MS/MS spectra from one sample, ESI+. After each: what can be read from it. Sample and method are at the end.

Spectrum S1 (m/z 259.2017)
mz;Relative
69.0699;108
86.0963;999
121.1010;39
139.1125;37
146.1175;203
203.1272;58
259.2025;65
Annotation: Ion C13H27N2O3+, likely [M+H]+ of C13H26N2O3; structure open. Class: Carboxylic acids and derivatives. RT = 264 s.
Annotated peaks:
  m/z 69.0699 C5H9+
  m/z 86.0963 C5H12N+
  m/z 146.1175 C7H16NO2+
  m/z 259.2025 C13H27N2O3+ (precursor)

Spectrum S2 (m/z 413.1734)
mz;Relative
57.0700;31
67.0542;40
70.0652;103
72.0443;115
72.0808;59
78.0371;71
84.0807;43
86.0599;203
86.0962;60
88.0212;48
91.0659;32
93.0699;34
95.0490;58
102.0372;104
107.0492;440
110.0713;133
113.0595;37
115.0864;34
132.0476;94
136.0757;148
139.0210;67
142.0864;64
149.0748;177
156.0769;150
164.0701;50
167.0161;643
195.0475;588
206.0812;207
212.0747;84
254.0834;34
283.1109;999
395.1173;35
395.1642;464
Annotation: Ion C19H29N2O6S+, likely [M+H]+ of C19H28N2O6S; structure open. Class: Carboxylic acids and derivatives. RT = 264 s.
Chance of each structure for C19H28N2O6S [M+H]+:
  CC(C)(CO)C(O)C(=O)NCCC(=O)NCCSC(=O)Cc1ccc(O)cc1 (in silico): 0.23
  something else: 0.77
Annotated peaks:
  m/z 67.0542 C5H7+
  m/z 70.0652 C4H8N+
  m/z 72.0443 C3H6NO+
  m/z 72.0808 C4H10N+
  m/z 78.0371 C2H8NS+
  m/z 84.0807 C5H10N+
  m/z 86.0599 C4H8NO+
  m/z 86.0962 C5H12N+
  m/z 88.0212 C3H6NS+
  m/z 95.0490 C6H7O+
  m/z 102.0372 C4H8NS+
  m/z 107.0492 C7H7O+
  m/z 132.0476 C5H10NOS+
  m/z 136.0757 C8H10NO+
  m/z 139.0210 C7H7OS+
  m/z 142.0864 C7H12NO2+
  m/z 149.0748 C5H13N2OS+
  m/z 164.0701 C9H10NO2+
  m/z 167.0161 C8H7O2S+
  m/z 195.0475 C10H11O2S+
  m/z 206.0812 C11H12NO3+
  m/z 212.0747 C10H14NO2S+
  m/z 283.1109 C13H19N2O3S+
  m/z 395.1642 C19H27N2O5S+

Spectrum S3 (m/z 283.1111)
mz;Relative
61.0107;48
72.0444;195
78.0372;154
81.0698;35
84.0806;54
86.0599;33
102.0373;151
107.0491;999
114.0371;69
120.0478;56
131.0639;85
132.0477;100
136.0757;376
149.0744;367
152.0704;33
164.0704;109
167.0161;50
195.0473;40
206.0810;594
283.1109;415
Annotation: Ion C13H19N2O3S+, likely [M+H]+ of C13H18N2O3S; structure open. RT = 266 s.
Chance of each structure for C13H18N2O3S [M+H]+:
  O=C(CCN=C(O)Cc1ccc(O)cc1)NCCS (in silico): 0.12
  something else: 0.88
Annotated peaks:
  m/z 61.0107 C2H5S+
  m/z 72.0444 C3H6NO+
  m/z 78.0372 C2H8NS+
  m/z 84.0806 C5H10N+
  m/z 102.0373 C4H8NS+
  m/z 107.0491 C7H7O+
  m/z 114.0371 C5H8NS+
  m/z 120.0478 C4H10NOS+
  m/z 131.0639 C5H11N2S+
  m/z 132.0477 C5H10NOS+
  m/z 136.0757 C8H10NO+
  m/z 149.0744 C5H13N2OS+
  m/z 164.0704 C9H10NO2+
  m/z 167.0161 C8H7O2S+
  m/z 195.0473 C10H11O2S+
  m/z 206.0810 C11H12NO3+
  m/z 283.1109 C13H19N2O3S+ (precursor)

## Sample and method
Organism: Mus musculus
MS platform: Q Exactive
Material: feces
Genotype: wild type
Extract: 70% methanol
Dataset: BAAT knockout mouse metabolome
MassIVE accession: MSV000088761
